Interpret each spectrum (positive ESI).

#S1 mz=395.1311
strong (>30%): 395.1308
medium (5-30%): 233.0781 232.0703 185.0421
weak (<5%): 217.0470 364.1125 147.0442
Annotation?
Putatively Syringin (C17H24O9, [M+Na]+): COc1cc(C=CCO)cc(OC)c1OC1OC(CO)C(O)C(O)C1O Isomers are not excluded. (Organic oxygen compounds > Organooxygen compounds). Collision energy 27.5.
Assigned peaks: 395.1308 precursor; 233.0781 C11H14NaO4+; 232.0703 C11H13NaO4+•; 217.0470 C10H10NaO4+; 185.0421 C6H10NaO5+

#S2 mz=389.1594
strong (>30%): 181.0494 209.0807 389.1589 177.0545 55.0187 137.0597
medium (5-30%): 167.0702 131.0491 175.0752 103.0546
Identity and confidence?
Ion C21H25O7+, likely [M+H]+ of C21H24O7; structure open. Likely class: Furanoid lignans. Confidence 0.75. Collision energy 27.5.
Structure candidates for C21H24O7 [M+H]+, most likely first: Medioresil, COc1cc(C2OCC3C(c4cc(OC)c(O)c(OC)c4)OCC23)ccc1O: 12%; COc1cc(CC2COCC2C(=O)c2cc(OC)c(O)c(OC)c2)ccc1O (in silico): 11%; something else: 77%
Assigned peaks: 389.1589 precursor; 209.0807 C11H13O4+; 181.0494 C9H9O4+; 177.0545 C10H9O3+; 175.0752 C11H11O2+; 167.0702 C9H11O3+; 137.0597 C8H9O2+; 131.0491 C9H7O+; 103.0546 C8H7+; 55.0187 C3H3O+

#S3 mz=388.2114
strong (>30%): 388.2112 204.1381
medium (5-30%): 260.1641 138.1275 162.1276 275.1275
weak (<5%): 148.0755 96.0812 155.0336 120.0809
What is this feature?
Composition C22H30NO5+; not identified further. Confidence 1.00. Collision energy 27.5.
Assigned peaks: 388.2112 precursor; 275.1275 C16H19O4+; 260.1641 C16H22NO2+; 204.1381 C13H18NO+; 162.1276 C11H16N+; 155.0336 C7H7O4+; 148.0755 C9H10NO+; 138.1275 C9H16N+; 120.0809 C8H10N+; 96.0812 C6H10N+

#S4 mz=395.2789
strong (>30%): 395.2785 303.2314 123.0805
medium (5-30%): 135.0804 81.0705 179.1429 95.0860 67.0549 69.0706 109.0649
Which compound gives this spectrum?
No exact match. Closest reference: MG 18:3 ([M+H]+ 353.2686), shifted by +42.0106 (+C2H2O). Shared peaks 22, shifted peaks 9. So [M+H]+ of C23H38O5. Treat the relationship as a lead only. Collision energy 27.5.
Assigned peaks: 395.2785 precursor; 303.2314 C20H31O2+; 179.1429 C12H19O+; 135.0804 C9H11O+; 123.0805 C8H11O+; 109.0649 C7H9O+; 95.0860 C7H11+; 81.0705 C6H9+; 69.0706 C5H9+; 67.0549 C5H7+

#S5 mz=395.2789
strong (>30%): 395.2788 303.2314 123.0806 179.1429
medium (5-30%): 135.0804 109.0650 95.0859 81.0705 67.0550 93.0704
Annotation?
Ion C23H39O5+, likely [M+H]+ of C23H38O5; structure open. Confidence 0.87. Collision energy 27.5.
Structure candidates for C23H38O5 [M+H]+, most likely first: CCCCCc1oc(C=CCCCCCCC(=O)OCC(O)CO)c(C)c1C (in silico): 12%; something else: 88%
Assigned peaks: 395.2788 precursor; 303.2314 C20H31O2+; 179.1429 C12H19O+; 135.0804 C9H11O+; 123.0806 C8H11O+; 109.0650 C7H9O+; 95.0859 C7H11+; 93.0704 C7H9+; 81.0705 C6H9+; 67.0550 C5H7+

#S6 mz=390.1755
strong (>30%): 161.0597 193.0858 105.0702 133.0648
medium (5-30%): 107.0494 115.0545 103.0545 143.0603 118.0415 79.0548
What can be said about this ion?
C17H24O9, seen as [M+NH4]+. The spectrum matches Syringin, C(O)C=Cc1cc(OC)c(OC2OC(CO)C(O)C(O)C2O)c(OC)c1 (MSI level 2). A positional isomer or stereoisomer could give the same spectrum. (Organooxygen compounds). Collision energy 27.5.
Assigned peaks: 193.0858 C11H13O3+; 161.0597 C10H9O2+; 133.0648 C9H9O+; 115.0545 C9H7+; 107.0494 C7H7O+; 105.0702 C8H9+; 103.0545 C8H7+; 79.0548 C6H7+

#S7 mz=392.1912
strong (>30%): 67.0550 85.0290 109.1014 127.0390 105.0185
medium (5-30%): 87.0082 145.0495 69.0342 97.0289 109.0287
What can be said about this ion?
Ion C17H30NO9+, likely [M+NH4]+ of C17H26O9; structure open. Likely class: Fatty Acyls. Confidence 0.99. Collision energy 27.5.
Assigned peaks: 145.0495 C6H9O4+; 127.0390 C6H7O3+; 109.1014 C8H13+; 109.0287 C6H5O2+; 105.0185 C3H5O4+; 97.0289 C5H5O2+; 87.0082 C3H3O3+; 85.0290 C4H5O2+; 69.0342 C4H5O+; 67.0550 C5H7+

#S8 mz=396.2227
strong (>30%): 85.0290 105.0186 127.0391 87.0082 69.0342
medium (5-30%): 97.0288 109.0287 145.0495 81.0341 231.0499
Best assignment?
Ion C17H34NO9+, likely [M+NH4]+ of C17H30O9; structure open. Likely class: Fatty Acyls. Confidence 0.97. Collision energy 27.5.
Structure candidates for C17H30O9 [M+NH4]+, most likely first: CCCCCCCCOC1OC(COC(=O)CC(=O)O)C(O)C(O)C1O (in silico): 17%; something else: 83%
Assigned peaks: 145.0495 C6H9O4+; 127.0391 C6H7O3+; 109.0287 C6H5O2+; 105.0186 C3H5O4+; 97.0288 C5H5O2+; 87.0082 C3H3O3+; 85.0290 C4H5O2+; 81.0341 C5H5O+; 69.0342 C4H5O+

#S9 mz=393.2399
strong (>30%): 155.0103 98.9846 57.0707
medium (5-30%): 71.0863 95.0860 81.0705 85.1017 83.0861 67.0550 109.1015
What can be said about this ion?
Composition C19H38O6P+; not identified further. Likely class: Glycerophospholipids. Confidence 1.00. Collision energy 27.5.
Structure candidates for C19H37O6P [M+H]+, most likely first: CPA(16:0/0:0), CCCCCCCCCCCCCCCC(=O)OCC1COP(=O)(O)O1: 30%; something else: 70%
Assigned peaks: 155.0103 C3H8O5P+; 109.1015 C8H13+; 98.9846 H4O4P+; 95.0860 C7H11+; 85.1017 C6H13+; 83.0861 C6H11+; 81.0705 C6H9+; 71.0863 C5H11+; 67.0550 C5H7+; 57.0707 C4H9+

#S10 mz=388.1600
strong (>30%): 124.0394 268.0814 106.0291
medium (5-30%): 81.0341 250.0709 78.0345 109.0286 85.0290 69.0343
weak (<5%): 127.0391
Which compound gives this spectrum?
Ion C17H26NO9+, likely [M+H]+ of C17H25NO9; structure open. Confidence 0.97. Collision energy 27.5.
Assigned peaks: 268.0814 C12H14NO6+; 127.0391 C6H7O3+; 124.0394 C6H6NO2+; 109.0286 C6H5O2+; 106.0291 C6H4NO+; 85.0290 C4H5O2+; 81.0341 C5H5O+; 78.0345 C5H4N+; 69.0343 C4H5O+

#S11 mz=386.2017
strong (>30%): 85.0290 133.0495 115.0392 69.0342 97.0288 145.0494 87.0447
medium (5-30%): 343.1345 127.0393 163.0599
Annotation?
Ion C15H32NO10+, likely [M+NH4]+ of C15H28O10; structure open. Confidence 0.97. Collision energy 27.5.
Assigned peaks: 163.0599 C6H11O5+; 145.0494 C6H9O4+; 133.0495 C5H9O4+; 127.0393 C6H7O3+; 115.0392 C5H7O3+; 97.0288 C5H5O2+; 87.0447 C4H7O2+; 85.0290 C4H5O2+; 69.0342 C4H5O+

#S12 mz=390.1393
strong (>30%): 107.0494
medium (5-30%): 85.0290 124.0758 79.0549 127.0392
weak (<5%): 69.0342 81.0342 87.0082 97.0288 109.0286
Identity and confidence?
Composition C16H24NO10+; not identified further. Confidence 0.99. Collision energy 27.5.
Assigned peaks: 127.0392 C6H7O3+; 109.0286 C6H5O2+; 107.0494 C7H7O+; 97.0288 C5H5O2+; 87.0082 C3H3O3+; 85.0290 C4H5O2+; 81.0342 C5H5O+; 79.0549 C6H7+; 69.0342 C4H5O+

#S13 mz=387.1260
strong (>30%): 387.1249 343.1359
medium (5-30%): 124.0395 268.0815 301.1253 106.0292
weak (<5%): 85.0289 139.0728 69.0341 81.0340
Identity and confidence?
Ion C15H24NaO10+, likely [M+Na]+ of C15H24O10; structure open. Confidence 0.98. Collision energy 27.5.
Assigned peaks: 387.1249 precursor; 343.1359 C14H24NaO8+; 301.1253 C12H22NaO7+; 139.0728 C6H12NaO2+; 85.0289 C4H5O2+; 81.0340 C5H5O+; 69.0341 C4H5O+

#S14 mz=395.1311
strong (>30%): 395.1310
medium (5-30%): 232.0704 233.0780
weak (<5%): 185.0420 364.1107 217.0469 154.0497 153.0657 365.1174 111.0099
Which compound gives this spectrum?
C17H24O9, seen as [M+Na]+. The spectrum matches Syringin, COc1cc(C=CCO)cc(OC)c1OC1OC(CO)C(O)C(O)C1O (MSI level 2). A positional isomer or stereoisomer could give the same spectrum. Class: Organic oxygen compounds > Organooxygen compounds. Collision energy 27.5.
Assigned peaks: 395.1310 precursor; 233.0780 C11H14NaO4+; 232.0704 C11H13NaO4+•; 217.0469 C10H10NaO4+; 185.0420 C6H10NaO5+

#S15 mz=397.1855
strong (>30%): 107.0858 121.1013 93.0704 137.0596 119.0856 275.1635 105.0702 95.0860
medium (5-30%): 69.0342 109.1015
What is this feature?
Ion C20H29O8+, likely [M+H]+ of C20H28O8; structure open. Confidence 0.78. Collision energy 27.5.
Assigned peaks: 275.1635 C17H23O3+; 137.0596 C8H9O2+; 121.1013 C9H13+; 119.0856 C9H11+; 109.1015 C8H13+; 107.0858 C8H11+; 105.0702 C8H9+; 95.0860 C7H11+; 93.0704 C7H9+; 69.0342 C4H5O+

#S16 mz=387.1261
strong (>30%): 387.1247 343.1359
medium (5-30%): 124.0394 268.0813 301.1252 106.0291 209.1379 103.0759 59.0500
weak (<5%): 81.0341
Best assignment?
Ion C15H24NaO10+, likely [M+Na]+ of C15H24O10; structure open. Confidence 0.95. Collision energy 27.5.
Assigned peaks: 387.1247 precursor; 343.1359 C14H24NaO8+; 301.1252 C12H22NaO7+; 209.1379 C9H21O5+; 103.0759 C5H11O2+; 81.0341 C5H5O+; 59.0500 C3H7O+

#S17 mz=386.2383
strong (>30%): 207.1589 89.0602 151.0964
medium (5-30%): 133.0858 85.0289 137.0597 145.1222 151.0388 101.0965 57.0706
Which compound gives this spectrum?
Ion C16H36NO9+, likely [M+NH4]+ of C16H32O9; structure open. Likely class: Organooxygen compounds. Confidence 0.97. Collision energy 27.5.
Structure candidates for C16H32O9 [M+NH4]+, most likely first: CCCCOCCOCCOCCOC1OC(CO)C(O)C(O)C1O (in silico): 22%; something else: 78%
Assigned peaks: 207.1589 C10H23O4+; 151.0964 C6H15O4+; 151.0388 C8H7O3+; 145.1222 C8H17O2+; 137.0597 C8H9O2+; 133.0858 C6H13O3+; 101.0965 C6H13O+; 89.0602 C4H9O2+; 85.0289 C4H5O2+; 57.0706 C4H9+

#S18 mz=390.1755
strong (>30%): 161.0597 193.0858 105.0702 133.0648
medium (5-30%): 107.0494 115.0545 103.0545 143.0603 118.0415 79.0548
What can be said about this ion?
C17H24O9, seen as [M+NH4]+. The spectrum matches Syringin, COc1cc(C=CCO)cc(OC)c1OC1OC(CO)C(O)C(O)C1O (MSI level 2). A positional isomer or stereoisomer could give the same spectrum. Belongs to Organic oxygen compounds > Organooxygen compounds. Collision energy 27.5.
Assigned peaks: 193.0858 C11H13O3+; 161.0597 C10H9O2+; 133.0648 C9H9O+; 115.0545 C9H7+; 107.0494 C7H7O+; 105.0702 C8H9+; 103.0545 C8H7+; 79.0548 C6H7+

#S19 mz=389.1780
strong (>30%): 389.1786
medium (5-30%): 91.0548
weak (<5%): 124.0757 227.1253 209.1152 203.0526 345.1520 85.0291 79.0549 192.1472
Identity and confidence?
Ion C16H30NaO9+, likely [M+Na]+ of C16H30O9; structure open. Confidence 0.93. Collision energy 27.5.
Assigned peaks: 389.1786 precursor; 345.1520 C14H26NaO8+; 227.1253 C10H20NaO4+; 209.1152 C10H18NaO3+; 203.0526 C6H12NaO6+; 91.0548 C7H7+; 85.0291 C4H5O2+; 79.0549 C6H7+

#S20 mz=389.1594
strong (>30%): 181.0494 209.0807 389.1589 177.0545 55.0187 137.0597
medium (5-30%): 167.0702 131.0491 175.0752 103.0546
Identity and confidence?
Ion C21H25O7+, likely [M+H]+ of C21H24O7; structure open. Likely class: Furanoid lignans. Confidence 0.75. Collision energy 27.5.
Structure candidates for C21H24O7 [M+H]+, most likely first: Medioresil, COc1cc(C2OCC3C(c4cc(OC)c(O)c(OC)c4)OCC23)ccc1O: 12%; COc1cc(CC2COCC2C(=O)c2cc(OC)c(O)c(OC)c2)ccc1O (in silico): 11%; something else: 77%
Assigned peaks: 389.1589 precursor; 209.0807 C11H13O4+; 181.0494 C9H9O4+; 177.0545 C10H9O3+; 175.0752 C11H11O2+; 167.0702 C9H11O3+; 137.0597 C8H9O2+; 131.0491 C9H7O+; 103.0546 C8H7+; 55.0187 C3H3O+

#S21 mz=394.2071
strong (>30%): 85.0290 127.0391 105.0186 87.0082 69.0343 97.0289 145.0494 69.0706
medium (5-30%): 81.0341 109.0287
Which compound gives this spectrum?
Ion C17H32NO9+, likely [M+NH4]+ of C17H28O9; structure open. Confidence 0.99. Collision energy 27.5.
Structure candidates for C17H28O9 [M+NH4]+, most likely first: C=CCCCCCCOC1OC(COC(=O)CC(=O)O)C(O)C(O)C1O (in silico): 14%; something else: 86%
Assigned peaks: 145.0494 C6H9O4+; 127.0391 C6H7O3+; 109.0287 C6H5O2+; 105.0186 C3H5O4+; 97.0289 C5H5O2+; 87.0082 C3H3O3+; 85.0290 C4H5O2+; 81.0341 C5H5O+; 69.0706 C5H9+; 69.0343 C4H5O+

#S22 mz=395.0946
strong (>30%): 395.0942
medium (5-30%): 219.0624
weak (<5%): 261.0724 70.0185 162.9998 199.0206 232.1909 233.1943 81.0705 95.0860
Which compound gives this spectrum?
O=C(OCC(O)COC1OC(C(=O)O)C(O)C(O)C1O)c1ccccc1 or a close isomer (C16H20O10, [M+Na]+). Likely class: Organooxygen compounds. Confidence 0.96. Collision energy 27.5.
Assigned peaks: 395.0942 precursor; 219.0624 C10H12NaO4+; 199.0206 C6H8NaO6+; 162.9998 C6H4NaO4+; 95.0860 C7H11+; 81.0705 C6H9+

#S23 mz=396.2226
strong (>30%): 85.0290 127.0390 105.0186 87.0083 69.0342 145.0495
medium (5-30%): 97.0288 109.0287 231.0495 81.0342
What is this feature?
Ion C17H34NO9+, likely [M+NH4]+ of C17H30O9; structure open. Likely class: Fatty Acyls. Confidence 0.98. Collision energy 27.5.
Structure candidates for C17H30O9 [M+NH4]+, most likely first: CCCCCCCCOC1OC(COC(=O)CC(=O)O)C(O)C(O)C1O (in silico): 17%; something else: 83%
Assigned peaks: 145.0495 C6H9O4+; 127.0390 C6H7O3+; 109.0287 C6H5O2+; 105.0186 C3H5O4+; 97.0288 C5H5O2+; 87.0083 C3H3O3+; 85.0290 C4H5O2+; 81.0342 C5H5O+; 69.0342 C4H5O+

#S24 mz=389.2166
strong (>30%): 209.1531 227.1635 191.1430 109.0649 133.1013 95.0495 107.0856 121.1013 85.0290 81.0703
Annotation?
Ion C19H33O8+, likely [M+H]+ of C19H32O8; structure open. Confidence 0.93. Collision energy 27.5.
Assigned peaks: 227.1635 C13H23O3+; 209.1531 C13H21O2+; 191.1430 C13H19O+; 133.1013 C10H13+; 121.1013 C9H13+; 109.0649 C7H9O+; 107.0856 C8H11+; 95.0495 C6H7O+; 85.0290 C4H5O2+; 81.0703 C6H9+

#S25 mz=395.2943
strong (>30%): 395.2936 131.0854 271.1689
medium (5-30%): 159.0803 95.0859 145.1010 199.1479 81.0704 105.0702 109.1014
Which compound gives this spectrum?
Composition C27H39O2+; not identified further. Confidence 1.00. Collision energy 27.5.
Structure candidates, most likely first: Calcipotriol, C=C1C(=CC=C2CCCC3(C)C2CCC3C(C)C=CC(O)C2CC2)CC(O)CC1O as [M+H-H2O]+: 16%; CC(C=CC(O)C1CC1)C1CCC2C1(C)CCCC21C2CC3=C(CC(O)CC3O)C21 as [M+H-H2O]+: 3%; C=C1C(=CC=C2CCCC3(C)C2CCC3C(C)C#CC=C(C)C)CC(O)CC1O as [M+H]+: 3%; something else: 78%
Assigned peaks: 395.2936 precursor; 271.1689 C18H23O2+; 199.1479 C15H19+; 159.0803 C11H11O+; 145.1010 C11H13+; 131.0854 C10H11+; 109.1014 C8H13+; 105.0702 C8H9+; 95.0859 C7H11+; 81.0704 C6H9+

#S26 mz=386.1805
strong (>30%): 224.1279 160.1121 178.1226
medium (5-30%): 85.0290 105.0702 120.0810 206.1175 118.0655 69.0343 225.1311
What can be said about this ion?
Ion C18H28NO8+, likely [M+H]+ of C18H27NO8; structure open. Likely class: Carboxylic acids and derivatives. Confidence 1.00. Collision energy 27.5.
Structure candidates for C18H27NO8 [M+H]+, most likely first: CC(CNC(Cc1ccccc1)C(=O)O)OC1OC(CO)C(O)C(O)C1O (in silico): 21%; something else: 79%
Assigned peaks: 224.1279 C12H18NO3+; 206.1175 C12H16NO2+; 178.1226 C11H16NO+; 160.1121 C11H14N+; 120.0810 C8H10N+; 118.0655 C8H8N+; 105.0702 C8H9+; 85.0290 C4H5O2+; 69.0343 C4H5O+

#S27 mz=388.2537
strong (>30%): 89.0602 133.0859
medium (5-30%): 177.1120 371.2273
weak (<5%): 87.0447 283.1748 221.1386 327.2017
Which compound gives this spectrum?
[M+NH4]+ of C16H34O9: Octaethylene glycol, OCCOCCOCCOCCOCCOCCOCCOCCO. Likely class: Organooxygen compounds. Confidence 0.91. Collision energy 27.5.
Structure candidates for C16H34O9 [M+NH4]+, most likely first: Octaethylene glycol, OCCOCCOCCOCCOCCOCCOCCOCCO: 91%; something else: 9%
Assigned peaks: 371.2273 C16H35O9+; 177.1120 C8H17O4+ from *CCOCCOCCOCCO; 133.0859 C6H13O3+ from *CCOCCOCCO; 89.0602 C4H9O2+ from *CCOCCO; 87.0447 C4H7O2+

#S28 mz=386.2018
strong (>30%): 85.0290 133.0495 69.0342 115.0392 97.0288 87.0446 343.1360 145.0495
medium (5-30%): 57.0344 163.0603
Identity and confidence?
Ion C15H32NO10+, likely [M+NH4]+ of C15H28O10; structure open. Confidence 0.97. Collision energy 27.5.
Assigned peaks: 163.0603 C6H11O5+; 145.0495 C6H9O4+; 133.0495 C5H9O4+; 115.0392 C5H7O3+; 97.0288 C5H5O2+; 87.0446 C4H7O2+; 85.0290 C4H5O2+; 69.0342 C4H5O+; 57.0344 C3H5O+

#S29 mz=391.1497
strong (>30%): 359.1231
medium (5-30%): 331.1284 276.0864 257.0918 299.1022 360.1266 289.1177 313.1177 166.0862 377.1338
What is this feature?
Ion C19H23N2O7+, likely [M+H]+ of C19H22N2O7; structure open. Confidence 0.96. Collision energy 27.5.
Assigned peaks: 377.1338 C18H21N2O7+; 359.1231 C18H19N2O6+; 331.1284 C17H19N2O5+; 313.1177 C17H17N2O4+; 299.1022 C16H15N2O4+; 289.1177 C15H17N2O4+; 276.0864 C14H14NO5+; 257.0918 C14H13N2O3+; 166.0862 C9H12NO2+

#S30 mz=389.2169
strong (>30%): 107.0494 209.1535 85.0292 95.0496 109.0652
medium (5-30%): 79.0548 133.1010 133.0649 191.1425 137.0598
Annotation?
Ion C19H33O8+, likely [M+H]+ of C19H32O8; structure open. Confidence 0.94. Collision energy 27.5.
Assigned peaks: 209.1535 C13H21O2+; 191.1425 C13H19O+; 137.0598 C8H9O2+; 133.1010 C10H13+; 133.0649 C9H9O+; 109.0652 C7H9O+; 107.0494 C7H7O+; 95.0496 C6H7O+; 85.0292 C4H5O2+; 79.0548 C6H7+

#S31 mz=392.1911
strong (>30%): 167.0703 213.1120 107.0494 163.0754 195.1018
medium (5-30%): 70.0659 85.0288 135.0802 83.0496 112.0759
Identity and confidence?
Composition C17H30NO9+; not identified further. Likely class: Organooxygen compounds. Confidence 1.00. Collision energy 27.5.
Assigned peaks: 213.1120 C11H17O4+; 195.1018 C11H15O3+; 167.0703 C9H11O3+; 163.0754 C10H11O2+; 135.0802 C9H11O+; 107.0494 C7H7O+; 85.0288 C4H5O2+; 83.0496 C5H7O+

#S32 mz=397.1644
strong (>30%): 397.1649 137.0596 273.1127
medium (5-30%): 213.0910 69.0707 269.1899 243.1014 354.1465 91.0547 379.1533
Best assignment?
Composition C23H25O6+; not identified further. Confidence 0.98. Collision energy 27.5.
Assigned peaks: 397.1649 precursor; 379.1533 C23H23O5+; 354.1465 C21H22O5+•; 273.1127 C16H17O4+; 243.1014 C15H15O3+; 213.0910 C14H13O2+; 137.0596 C8H9O2+; 91.0547 C7H7+; 69.0707 C5H9+

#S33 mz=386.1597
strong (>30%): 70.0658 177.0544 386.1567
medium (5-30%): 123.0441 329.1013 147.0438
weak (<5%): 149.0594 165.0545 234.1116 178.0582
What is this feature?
C21H24NO6+ fits the precursor and fragments; [M+H]+ of C21H23NO6. Structure not assigned. Collision energy 27.5.
Assigned peaks: 386.1567 precursor; 329.1013 C18H17O6+; 177.0544 C10H9O3+; 165.0545 C9H9O3+; 149.0594 C9H9O2+; 147.0438 C9H7O2+; 123.0441 C7H7O2+; 70.0658 C4H8N+

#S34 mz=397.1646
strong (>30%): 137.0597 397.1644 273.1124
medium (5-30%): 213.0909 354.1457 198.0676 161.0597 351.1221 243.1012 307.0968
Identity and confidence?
Composition C23H25O6+; not identified further. Confidence 0.98. Collision energy 27.5.
Assigned peaks: 397.1644 precursor; 354.1457 C21H22O5+•; 351.1221 C21H19O5+; 307.0968 C19H15O4+; 273.1124 C16H17O4+; 243.1012 C15H15O3+; 213.0909 C14H13O2+; 198.0676 C13H10O2+•; 161.0597 C10H9O2+; 137.0597 C8H9O2+

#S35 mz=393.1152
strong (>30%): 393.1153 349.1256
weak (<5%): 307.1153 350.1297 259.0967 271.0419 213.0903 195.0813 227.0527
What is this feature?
Ion C17H22NaO9+, likely [M+Na]+ of C17H22O9; structure open. Confidence 0.97. Collision energy 27.5.
Assigned peaks: 393.1153 precursor; 349.1256 C16H22NaO7+; 307.1153 C14H20NaO6+; 259.0967 C15H15O4+

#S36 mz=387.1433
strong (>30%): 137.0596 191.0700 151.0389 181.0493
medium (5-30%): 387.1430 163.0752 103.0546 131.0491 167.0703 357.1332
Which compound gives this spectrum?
Composition C21H23O7+; not identified further. Confidence 1.00. Collision energy 27.5.
Assigned peaks: 387.1430 precursor; 357.1332 C20H21O6+; 191.0700 C11H11O3+; 181.0493 C9H9O4+; 167.0703 C9H11O3+; 163.0752 C10H11O2+; 151.0389 C8H7O3+; 137.0596 C8H9O2+; 131.0491 C9H7O+; 103.0546 C8H7+

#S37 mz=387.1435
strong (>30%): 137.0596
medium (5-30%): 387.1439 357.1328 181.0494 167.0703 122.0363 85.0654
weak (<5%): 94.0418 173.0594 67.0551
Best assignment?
Composition C21H23O7+; not identified further. Confidence 1.00. Collision energy 27.5.
Assigned peaks: 387.1439 precursor; 357.1328 C20H21O6+; 181.0494 C9H9O4+; 167.0703 C9H11O3+; 137.0596 C8H9O2+; 85.0654 C5H9O+

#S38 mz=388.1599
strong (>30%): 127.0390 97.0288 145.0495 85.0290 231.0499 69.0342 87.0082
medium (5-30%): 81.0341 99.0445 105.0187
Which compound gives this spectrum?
Ion C17H26NO9+, likely [M+NH4]+ of C17H22O9; structure open. Likely class: Organooxygen compounds. Confidence 0.99. Collision energy 27.5.
Structure candidates for C17H22O9 [M+NH4]+, most likely first: O=C(O)CC(=O)OCC1OC(OCCc2ccccc2)C(O)C(O)C1O (in silico): 19%; something else: 81%
Assigned peaks: 231.0499 C9H11O7+; 145.0495 C6H9O4+; 127.0390 C6H7O3+; 105.0187 C3H5O4+; 99.0445 C5H7O2+; 97.0288 C5H5O2+; 87.0082 C3H3O3+; 85.0290 C4H5O2+; 81.0341 C5H5O+; 69.0342 C4H5O+

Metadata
Species named by the depositors: Stachyurus yunnanensis
Instrument: Q Exactive
Dataset: Reference metabolome of Stachyurus yunnanensis, several tissues, redundant spectra removed
